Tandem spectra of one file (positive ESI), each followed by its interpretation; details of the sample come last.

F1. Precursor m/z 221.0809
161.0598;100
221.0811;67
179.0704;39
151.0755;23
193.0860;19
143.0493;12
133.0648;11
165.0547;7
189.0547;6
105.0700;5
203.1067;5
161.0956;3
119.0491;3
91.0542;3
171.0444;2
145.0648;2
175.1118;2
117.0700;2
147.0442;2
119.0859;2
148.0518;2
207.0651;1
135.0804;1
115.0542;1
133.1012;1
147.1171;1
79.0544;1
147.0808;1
The ion is C12H13O4+. Retention time: 6.4 min.
Assigned peaks: 105.0700: C8H9+; 133.0648: C9H9O+; 143.0493: C10H7O+; 151.0755: C9H11O2+; 161.0598: C10H9O2+; 165.0547: C9H9O3+; 179.0704: C10H11O3+; 189.0547: C11H9O3+; 193.0860: C11H13O3+; 221.0811: C12H13O4+ precursor

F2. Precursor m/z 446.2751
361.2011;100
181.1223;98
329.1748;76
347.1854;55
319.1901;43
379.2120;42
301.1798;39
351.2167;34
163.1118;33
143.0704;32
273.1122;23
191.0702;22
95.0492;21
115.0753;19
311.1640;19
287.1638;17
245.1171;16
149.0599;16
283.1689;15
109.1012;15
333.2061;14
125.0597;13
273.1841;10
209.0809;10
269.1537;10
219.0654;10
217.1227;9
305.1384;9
C22H40NO8+; most likely C22H36O8 as [M+NH4]+. No structure assigned. Retention time: 6.6 min.
Assigned peaks: 95.0492: C6H7O+; 109.1012: C8H13+; 115.0753: C6H11O2+; 125.0597: C7H9O2+; 143.0704: C7H11O3+; 149.0599: C9H9O2+; 163.1118: C11H15O+; 181.1223: C11H17O2+; 191.0702: C11H11O3+; 209.0809: C11H13O4+; 217.1227: C14H17O2+; 219.0654: C12H11O4+; 245.1171: C15H17O3+; 283.1689: C19H23O2+; 301.1798: C19H25O3+; 319.1901: C19H27O4+; 329.1748: C20H25O4+; 333.2061: C20H29O4+; 347.1854: C20H27O5+; 351.2167: C20H31O5+; 361.2011: C21H29O5+; 379.2120: C21H31O6+

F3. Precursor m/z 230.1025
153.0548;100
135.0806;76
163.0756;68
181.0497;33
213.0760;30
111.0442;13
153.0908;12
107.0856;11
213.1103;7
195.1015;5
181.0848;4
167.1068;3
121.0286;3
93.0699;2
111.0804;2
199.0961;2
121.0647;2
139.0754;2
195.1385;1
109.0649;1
The ion is C10H16NO5+. Retention time: 6.4 min.
Assigned peaks: 107.0856: C8H11+; 111.0442: C6H7O2+; 135.0806: C9H11O+; 153.0548: C8H9O3+; 153.0908: C9H13O2+; 181.0497: C9H9O4+; 213.0760: C10H13O5+

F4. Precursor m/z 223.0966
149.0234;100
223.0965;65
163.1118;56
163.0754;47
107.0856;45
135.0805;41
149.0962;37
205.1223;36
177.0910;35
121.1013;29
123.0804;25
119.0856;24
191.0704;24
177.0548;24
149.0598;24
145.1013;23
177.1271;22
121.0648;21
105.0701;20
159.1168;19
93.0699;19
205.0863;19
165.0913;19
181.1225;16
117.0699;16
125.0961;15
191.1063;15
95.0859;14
The ion is C12H15O4+. Retention time: 6.7 min.
Assigned peaks: 93.0699: C7H9+; 95.0859: C7H11+; 105.0701: C8H9+; 107.0856: C8H11+; 117.0699: C9H9+; 119.0856: C9H11+; 121.0648: C8H9O+; 121.1013: C9H13+; 123.0804: C8H11O+; 125.0961: C8H13O+; 135.0805: C9H11O+; 145.1013: C11H13+; 149.0234: C8H5O3+; 149.0598: C9H9O2+; 149.0962: C10H13O+; 163.0754: C10H11O2+; 165.0913: C10H13O2+; 177.0548: C10H9O3+; 177.0910: C11H13O2+; 191.0704: C11H11O3+; 205.0863: C12H13O3+; 223.0965: C12H15O4+ precursor

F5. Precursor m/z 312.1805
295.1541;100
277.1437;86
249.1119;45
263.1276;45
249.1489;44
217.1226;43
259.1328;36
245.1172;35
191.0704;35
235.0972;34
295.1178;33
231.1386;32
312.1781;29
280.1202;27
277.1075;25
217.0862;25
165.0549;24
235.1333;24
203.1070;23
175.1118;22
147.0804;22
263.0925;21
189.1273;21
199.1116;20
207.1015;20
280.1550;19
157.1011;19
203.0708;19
C16H26NO5+; most likely C16H22O5 as [M+NH4]+. No structure assigned. Retention time: 6.6 min.
Assigned peaks: 147.0804: C10H11O+; 157.1011: C12H13+; 165.0549: C9H9O3+; 175.1118: C12H15O+; 189.1273: C13H17O+; 199.1116: C14H15O+; 203.1070: C13H15O2+; 207.1015: C12H15O3+; 217.0862: C13H13O3+; 217.1226: C14H17O2+; 231.1386: C15H19O2+; 235.0972: C13H15O4+; 235.1333: C14H19O3+; 245.1172: C15H17O3+; 249.1119: C14H17O4+; 249.1489: C15H21O3+; 259.1328: C16H19O3+; 263.1276: C15H19O4+; 277.1437: C16H21O4+; 280.1550: C15H22NO4+; 295.1541: C16H23O5+; 312.1781: C16H26NO5+ precursor

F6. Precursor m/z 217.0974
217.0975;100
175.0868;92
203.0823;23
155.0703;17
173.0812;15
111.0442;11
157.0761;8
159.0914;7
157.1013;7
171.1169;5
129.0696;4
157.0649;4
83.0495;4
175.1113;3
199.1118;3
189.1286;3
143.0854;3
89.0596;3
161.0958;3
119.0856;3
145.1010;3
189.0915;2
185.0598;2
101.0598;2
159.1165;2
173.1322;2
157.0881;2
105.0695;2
C12H13N2O2+; most likely C12H12N2O2 as [M+H]+. No structure assigned. Likely class: Diazanaphthalenes. Retention time: 7.4 min.
Assigned peaks: 83.0495: C5H7O+; 111.0442: C6H7O2+; 129.0696: C10H9+; 157.0649: C11H9O+; 157.0761: C10H9N2+; 159.0914: C10H11N2+; 175.0868: C10H11N2O+; 203.0823: C11H11N2O2+; 217.0975: C12H13N2O2+ precursor

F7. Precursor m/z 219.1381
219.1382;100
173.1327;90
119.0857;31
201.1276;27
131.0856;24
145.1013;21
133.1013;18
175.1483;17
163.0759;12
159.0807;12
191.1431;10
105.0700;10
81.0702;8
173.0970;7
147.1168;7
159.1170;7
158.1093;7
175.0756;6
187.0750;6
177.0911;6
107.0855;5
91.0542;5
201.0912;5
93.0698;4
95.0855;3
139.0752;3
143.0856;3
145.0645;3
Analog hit: parthenolide | C=C1C(=O)OC2C1CCC(C)=CCCC1(C)OC21 | [M+H-H2O]+ | delta -12.0000 | -C. 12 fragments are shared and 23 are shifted. That gives C14H19O2+. The link is tentative. Retention time: 7.7 min.
Assigned peaks: 81.0702: C6H9+; 91.0542: C7H7+; 93.0698: C7H9+; 95.0855: C7H11+; 105.0700: C8H9+; 107.0855: C8H11+; 119.0857: C9H11+; 131.0856: C10H11+; 133.1013: C10H13+; 139.0752: C8H11O2+; 143.0856: C11H11+; 145.0645: C10H9O+; 145.1013: C11H13+; 147.1168: C11H15+; 159.0807: C11H11O+; 159.1170: C12H15+; 163.0759: C10H11O2+; 173.0970: C12H13O+; 173.1327: C13H17+; 175.0756: C11H11O2+; 175.1483: C13H19+; 177.0911: C11H13O2+; 191.1431: C13H19O+; 201.1276: C14H17O+; 219.1382: C14H19O2+ precursor

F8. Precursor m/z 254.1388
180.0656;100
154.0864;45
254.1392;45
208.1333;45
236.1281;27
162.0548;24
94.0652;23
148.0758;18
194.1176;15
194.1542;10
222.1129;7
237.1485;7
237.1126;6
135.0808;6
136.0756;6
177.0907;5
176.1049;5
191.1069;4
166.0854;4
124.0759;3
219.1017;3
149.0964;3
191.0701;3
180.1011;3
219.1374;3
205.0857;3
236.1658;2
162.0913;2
C13H20NO4+; most likely C13H19NO4 as [M+H]+. No structure assigned. Retention time: 6.3 min.
Assigned peaks: 94.0652: C6H8N+; 135.0808: C9H11O+; 136.0756: C8H10NO+; 148.0758: C9H10NO+; 154.0864: C8H12NO2+; 177.0907: C11H13O2+; 180.0656: C9H10NO3+; 194.1176: C11H16NO2+; 208.1333: C12H18NO2+; 222.1129: C12H16NO3+; 236.1281: C13H18NO3+; 237.1126: C13H17O4+; 254.1392: C13H20NO4+ precursor

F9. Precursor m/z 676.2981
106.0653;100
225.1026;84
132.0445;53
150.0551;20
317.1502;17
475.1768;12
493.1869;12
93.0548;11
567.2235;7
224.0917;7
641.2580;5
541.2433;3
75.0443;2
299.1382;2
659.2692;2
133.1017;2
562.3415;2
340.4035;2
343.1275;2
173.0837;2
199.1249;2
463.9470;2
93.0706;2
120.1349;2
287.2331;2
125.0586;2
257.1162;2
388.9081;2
C35H42N5O9+; most likely C35H38N4O9 as [M+NH4]+. No structure assigned. Retention time: 7.5 min.
Ranked candidates for C35H38N4O9 [M+NH4]+: 0.20 O=C(Nc1ccc(Cc2ccc(NC(=O)OCC(O)CO)cc2)cc1)Nc1ccc(Cc2ccc(NC(=O)OCC(O)CO)cc2)cc1 (in silico); 0.80 none of these
Assigned peaks: 93.0548: C3H9O3+; 106.0653: C7H8N+; 132.0445: C8H6NO+; 150.0551: C8H8NO2+; 224.0917: C11H14NO4+; 225.1026: C14H13N2O+; 317.1502: C17H21N2O4+; 475.1768: C28H27O7+; 493.1869: C28H29O8+; 567.2235: C32H31N4O6+

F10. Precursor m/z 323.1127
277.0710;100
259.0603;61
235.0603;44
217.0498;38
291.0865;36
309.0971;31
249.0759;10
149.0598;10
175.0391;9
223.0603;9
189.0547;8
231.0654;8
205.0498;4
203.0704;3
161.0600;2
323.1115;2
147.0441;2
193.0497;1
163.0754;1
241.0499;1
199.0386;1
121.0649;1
The ion is C16H19O7+. Retention time: 6.3 min.
Assigned peaks: 149.0598: C9H9O2+; 175.0391: C10H7O3+; 189.0547: C11H9O3+; 217.0498: C12H9O4+; 223.0603: C11H11O5+; 231.0654: C13H11O4+; 235.0603: C12H11O5+; 249.0759: C13H13O5+; 259.0603: C14H11O5+; 277.0710: C14H13O6+; 291.0865: C15H15O6+; 309.0971: C15H17O7+; 323.1115: C16H19O7+ precursor

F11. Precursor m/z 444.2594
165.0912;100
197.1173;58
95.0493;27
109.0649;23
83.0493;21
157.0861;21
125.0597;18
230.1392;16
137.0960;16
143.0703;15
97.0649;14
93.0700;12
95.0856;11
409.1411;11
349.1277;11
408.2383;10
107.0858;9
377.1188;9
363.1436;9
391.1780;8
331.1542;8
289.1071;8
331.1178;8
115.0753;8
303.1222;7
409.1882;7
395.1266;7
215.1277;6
The ion is C22H38NO8+. Retention time: 6.0 min.
Assigned peaks: 83.0493: C5H7O+; 93.0700: C7H9+; 95.0493: C6H7O+; 95.0856: C7H11+; 97.0649: C6H9O+; 107.0858: C8H11+; 109.0649: C7H9O+; 115.0753: C6H11O2+; 125.0597: C7H9O2+; 137.0960: C9H13O+; 143.0703: C7H11O3+; 157.0861: C8H13O3+; 165.0912: C10H13O2+; 197.1173: C11H17O3+; 215.1277: C11H19O4+; 230.1392: C11H20NO4+; 331.1542: C19H23O5+; 408.2383: C22H34NO6+

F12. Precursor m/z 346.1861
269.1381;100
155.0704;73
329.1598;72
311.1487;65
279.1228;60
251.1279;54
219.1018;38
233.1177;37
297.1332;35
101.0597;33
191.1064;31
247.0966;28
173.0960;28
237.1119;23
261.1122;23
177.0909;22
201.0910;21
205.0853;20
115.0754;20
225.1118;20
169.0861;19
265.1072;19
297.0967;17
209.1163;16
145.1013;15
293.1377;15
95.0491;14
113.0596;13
C16H28NO7+; most likely C16H24O7 as [M+NH4]+. No structure assigned. Retention time: 6.7 min.
Assigned peaks: 95.0491: C6H7O+; 101.0597: C5H9O2+; 113.0596: C6H9O2+; 115.0754: C6H11O2+; 145.1013: C11H13+; 155.0704: C8H11O3+; 169.0861: C9H13O3+; 173.0960: C12H13O+; 177.0909: C11H13O2+; 201.0910: C13H13O2+; 219.1018: C13H15O3+; 225.1118: C12H17O4+; 233.1177: C14H17O3+; 237.1119: C13H17O4+; 247.0966: C14H15O4+; 251.1279: C14H19O4+; 261.1122: C15H17O4+; 265.1072: C14H17O5+; 269.1381: C14H21O5+; 279.1228: C15H19O5+; 293.1377: C16H21O5+; 297.1332: C15H21O6+; 311.1487: C16H23O6+; 329.1598: C16H25O7+

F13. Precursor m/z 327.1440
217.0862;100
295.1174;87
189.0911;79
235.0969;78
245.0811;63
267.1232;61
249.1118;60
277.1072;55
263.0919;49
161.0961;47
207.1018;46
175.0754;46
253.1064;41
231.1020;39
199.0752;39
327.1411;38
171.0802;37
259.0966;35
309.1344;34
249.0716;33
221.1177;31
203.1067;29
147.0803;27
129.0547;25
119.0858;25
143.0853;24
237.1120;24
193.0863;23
The ion is C16H23O7+. Retention time: 6.2 min.
Assigned peaks: 119.0858: C9H11+; 129.0547: C6H9O3+; 143.0853: C11H11+; 147.0803: C10H11O+; 161.0961: C11H13O+; 171.0802: C12H11O+; 175.0754: C11H11O2+; 189.0911: C12H13O2+; 193.0863: C11H13O3+; 199.0752: C13H11O2+; 203.1067: C13H15O2+; 207.1018: C12H15O3+; 217.0862: C13H13O3+; 221.1177: C13H17O3+; 231.1020: C14H15O3+; 235.0969: C13H15O4+; 237.1120: C13H17O4+; 245.0811: C14H13O4+; 249.1118: C14H17O4+; 253.1064: C13H17O5+; 259.0966: C15H15O4+; 263.0919: C14H15O5+; 267.1232: C14H19O5+; 277.1072: C15H17O5+; 295.1174: C15H19O6+; 309.1344: C16H21O6+; 327.1411: C16H23O7+ precursor

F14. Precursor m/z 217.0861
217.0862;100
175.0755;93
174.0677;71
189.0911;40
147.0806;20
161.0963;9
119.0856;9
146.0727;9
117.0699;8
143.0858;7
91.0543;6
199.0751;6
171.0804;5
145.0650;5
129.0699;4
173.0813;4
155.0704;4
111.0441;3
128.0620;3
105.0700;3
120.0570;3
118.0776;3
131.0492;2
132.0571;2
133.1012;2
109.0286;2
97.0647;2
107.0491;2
The ion is C13H13O3+. Retention time: 6.1 min.
Assigned peaks: 91.0543: C7H7+; 117.0699: C9H9+; 119.0856: C9H11+; 129.0699: C10H9+; 143.0858: C11H11+; 145.0650: C10H9O+; 147.0806: C10H11O+; 161.0963: C11H13O+; 171.0804: C12H11O+; 174.0677: C11H10O2+•; 175.0755: C11H11O2+; 189.0911: C12H13O2+; 199.0751: C13H11O2+; 217.0862: C13H13O3+ precursor

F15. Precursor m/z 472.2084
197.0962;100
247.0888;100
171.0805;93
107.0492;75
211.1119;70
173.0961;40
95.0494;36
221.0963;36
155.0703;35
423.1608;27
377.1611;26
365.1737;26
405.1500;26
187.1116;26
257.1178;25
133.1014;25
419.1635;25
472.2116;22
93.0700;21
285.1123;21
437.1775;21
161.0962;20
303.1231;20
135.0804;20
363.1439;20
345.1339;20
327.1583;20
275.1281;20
The ion is C23H35ClNO7+. Retention time: 7.6 min.
Assigned peaks: 93.0700: C7H9+; 95.0494: C6H7O+; 107.0492: C7H7O+; 133.1014: C10H13+; 135.0804: C9H11O+; 155.0703: C8H11O3+; 161.0962: C11H13O+; 171.0805: C12H11O+; 173.0961: C12H13O+; 187.1116: C13H15O+; 197.0962: C14H13O+; 211.1119: C15H15O+; 221.0963: C16H13O+; 247.0888: C15H16ClO+; 257.1178: C16H17O3+; 275.1281: C16H19O4+; 285.1123: C14H20ClNO3+•; 303.1231: C14H22ClNO4+•; 345.1339: C16H24ClNO5+•; 363.1439: C16H26ClNO6+•; 365.1737: C17H30ClO6+; 377.1611: C17H28ClNO6+•; 419.1635: C23H28ClO5+; 472.2116: C23H35ClNO7+ precursor

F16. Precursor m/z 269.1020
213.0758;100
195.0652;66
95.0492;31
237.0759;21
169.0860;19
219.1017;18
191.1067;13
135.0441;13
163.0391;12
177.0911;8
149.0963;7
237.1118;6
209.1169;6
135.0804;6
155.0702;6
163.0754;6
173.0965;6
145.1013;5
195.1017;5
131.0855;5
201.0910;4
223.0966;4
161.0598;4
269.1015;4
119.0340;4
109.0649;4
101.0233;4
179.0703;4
C13H17O6+; most likely C13H16O6 as [M+H]+. No structure assigned. Retention time: 6.9 min.
Ranked candidates for C13H16O6 [M+H]+: 0.06 methyl 3-oxo-3-(2,4,6-trimethoxyphenyl)propanoate, COC(=O)CC(=O)c1c(OC)cc(OC)cc1OC; 0.04 methyl 3-oxo-3-(3,4,5-trimethoxyphenyl)propanoate, COC(=O)CC(=O)c1cc(OC)c(OC)c(OC)c1; 0.03 dimethyl 3-oxo-2-(4-oxocyclohex-2-en-1-yl)pentanedioate, COC(=O)CC(=O)C(C(=O)OC)C1C=CC(=O)CC1; 0.87 none of these
Assigned peaks: 95.0492: C6H7O+; 131.0855: C10H11+; 135.0441: C8H7O2+; 135.0804: C9H11O+; 145.1013: C11H13+; 149.0963: C10H13O+; 155.0702: C8H11O3+; 163.0391: C9H7O3+; 163.0754: C10H11O2+; 169.0860: C9H13O3+; 173.0965: C12H13O+; 177.0911: C11H13O2+; 191.1067: C12H15O2+; 195.0652: C10H11O4+; 195.1017: C11H15O3+; 213.0758: C10H13O5+; 223.0966: C12H15O4+; 237.0759: C12H13O5+; 269.1015: C13H17O6+ precursor

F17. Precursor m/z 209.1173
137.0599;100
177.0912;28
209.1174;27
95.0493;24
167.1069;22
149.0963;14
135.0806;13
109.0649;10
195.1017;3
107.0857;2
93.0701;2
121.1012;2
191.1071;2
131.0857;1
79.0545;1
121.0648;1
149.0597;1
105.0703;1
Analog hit: 1-[3-hydroxy-2-(2-hydroxypropan-2-yl)-2,3-dihydro-1-benzofuran-5-yl]ethanone | CC(=O)c1ccc2c(c1)C(O)C(C(C)(C)O)O2 | [M+H]+ | delta -27.9949 | -CO. 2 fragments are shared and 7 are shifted. That gives C12H16O3 ([M+H]+). The scaffold is a hypothesis. Retention time: 7.5 min.
Assigned peaks: 79.0545: C6H7+; 93.0701: C7H9+; 95.0493: C6H7O+; 105.0703: C8H9+; 109.0649: C7H9O+; 121.0648: C8H9O+; 121.1012: C9H13+; 131.0857: C10H11+; 137.0599: C8H9O2+; 149.0597: C9H9O2+; 149.0963: C10H13O+; 177.0912: C11H13O2+; 191.1071: C12H15O2+; 209.1174: C12H17O3+ precursor

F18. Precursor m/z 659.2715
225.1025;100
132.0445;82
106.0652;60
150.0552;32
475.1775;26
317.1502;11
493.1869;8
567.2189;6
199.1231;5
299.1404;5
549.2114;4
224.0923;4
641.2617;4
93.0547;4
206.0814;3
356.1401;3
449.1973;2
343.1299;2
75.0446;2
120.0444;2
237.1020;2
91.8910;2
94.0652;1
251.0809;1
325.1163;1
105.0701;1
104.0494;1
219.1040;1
C35H39N4O9+; most likely C35H38N4O9 as [M+H]+. No structure assigned. Likely class: Benzene and substituted derivatives. Retention time: 7.6 min.
Ranked candidates for C35H38N4O9 [M+H]+: 0.20 O=C(Nc1ccc(Cc2ccc(NC(=O)OCC(O)CO)cc2)cc1)Nc1ccc(Cc2ccc(NC(=O)OCC(O)CO)cc2)cc1 (in silico); 0.80 none of these
Assigned peaks: 106.0652: C7H8N+; 132.0445: C8H6NO+; 150.0552: C8H8NO2+; 199.1231: C13H15N2+; 224.0923: C11H14NO4+; 225.1025: C14H13N2O+; 317.1502: C17H21N2O4+; 475.1775: C31H25NO4+•; 549.2114: C31H33O9+

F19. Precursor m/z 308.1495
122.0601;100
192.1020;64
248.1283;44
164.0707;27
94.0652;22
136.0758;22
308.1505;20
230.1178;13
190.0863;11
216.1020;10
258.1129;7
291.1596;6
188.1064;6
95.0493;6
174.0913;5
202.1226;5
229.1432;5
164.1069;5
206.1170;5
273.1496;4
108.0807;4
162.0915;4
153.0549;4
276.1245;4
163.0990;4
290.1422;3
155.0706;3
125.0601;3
Level 3: related to the [M+H]+ ion of a known compound, COC(Cc1ccc(NC(C)=O)cc1)C(=O)O, with +C4H6O (+70.0419 Da). 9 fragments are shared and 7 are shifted. So [M+H]+ of C16H21NO5. The formula is firmer than the structure. Retention time: 7.3 min.
Assigned peaks: 94.0652: C6H8N+; 95.0493: C6H7O+; 122.0601: C7H8NO+; 136.0758: C8H10NO+; 162.0915: C10H12NO+; 164.0707: C9H10NO2+; 164.1069: C10H14NO+; 188.1064: C12H14NO+; 192.1020: C11H14NO2+; 202.1226: C13H16NO+; 206.1170: C12H16NO2+; 216.1020: C13H14NO2+; 230.1178: C14H16NO2+; 248.1283: C14H18NO3+; 258.1129: C15H16NO3+; 308.1505: C16H22NO5+ precursor

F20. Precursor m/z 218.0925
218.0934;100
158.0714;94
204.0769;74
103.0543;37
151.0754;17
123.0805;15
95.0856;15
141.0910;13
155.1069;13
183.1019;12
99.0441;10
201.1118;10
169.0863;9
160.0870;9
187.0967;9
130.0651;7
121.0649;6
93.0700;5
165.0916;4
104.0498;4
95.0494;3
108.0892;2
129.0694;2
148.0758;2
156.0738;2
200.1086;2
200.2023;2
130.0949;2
C11H12N3O2+; most likely C11H11N3O2 as [M+H]+. No structure assigned. Likely class: Diazanaphthalenes. Retention time: 5.9 min.
Ranked candidates for C11H11N3O2 [M+H]+: 0.14 COC(=O)c1nnc2cc(C)c(C)cc2n1 (in silico); 0.86 none of these
Assigned peaks: 93.0700: C7H9+; 99.0441: C5H7O2+; 103.0543: C8H7+; 121.0649: C8H9O+; 123.0805: C8H11O+; 130.0651: C9H8N+; 151.0754: C9H11O2+; 158.0714: C9H8N3+; 160.0870: C9H10N3+; 204.0769: C10H10N3O2+; 218.0934: C11H12N3O2+ precursor

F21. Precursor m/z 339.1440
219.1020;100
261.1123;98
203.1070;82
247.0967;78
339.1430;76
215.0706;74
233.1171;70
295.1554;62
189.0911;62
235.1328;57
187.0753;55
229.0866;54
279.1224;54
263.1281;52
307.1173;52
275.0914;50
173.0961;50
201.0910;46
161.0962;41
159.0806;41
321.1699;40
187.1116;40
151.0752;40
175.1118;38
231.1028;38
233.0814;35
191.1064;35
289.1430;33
The ion is C17H23O7+. Retention time: 7.0 min.
Assigned peaks: 151.0752: C9H11O2+; 159.0806: C11H11O+; 161.0962: C11H13O+; 173.0961: C12H13O+; 175.1118: C12H15O+; 187.0753: C12H11O2+; 187.1116: C13H15O+; 189.0911: C12H13O2+; 191.1064: C12H15O2+; 201.0910: C13H13O2+; 203.1070: C13H15O2+; 219.1020: C13H15O3+; 229.0866: C14H13O3+; 233.0814: C13H13O4+; 233.1171: C14H17O3+; 235.1328: C14H19O3+; 247.0967: C14H15O4+; 261.1123: C15H17O4+; 263.1281: C15H19O4+; 275.0914: C15H15O5+; 279.1224: C15H19O5+; 307.1173: C16H19O6+; 339.1430: C17H23O7+ precursor

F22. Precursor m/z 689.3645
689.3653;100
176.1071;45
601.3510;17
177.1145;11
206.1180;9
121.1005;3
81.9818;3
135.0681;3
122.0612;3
No annotation. Retention time: 6.0 min.

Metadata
Source given for the study: Ocean Environmental Samples
Instrument: Q Exactive
Study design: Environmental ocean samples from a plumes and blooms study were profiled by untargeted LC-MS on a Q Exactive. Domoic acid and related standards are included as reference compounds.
Method: Q Exactive LC-MS
Data set: 220420 PlumesBlooms EnvMetabOrbi
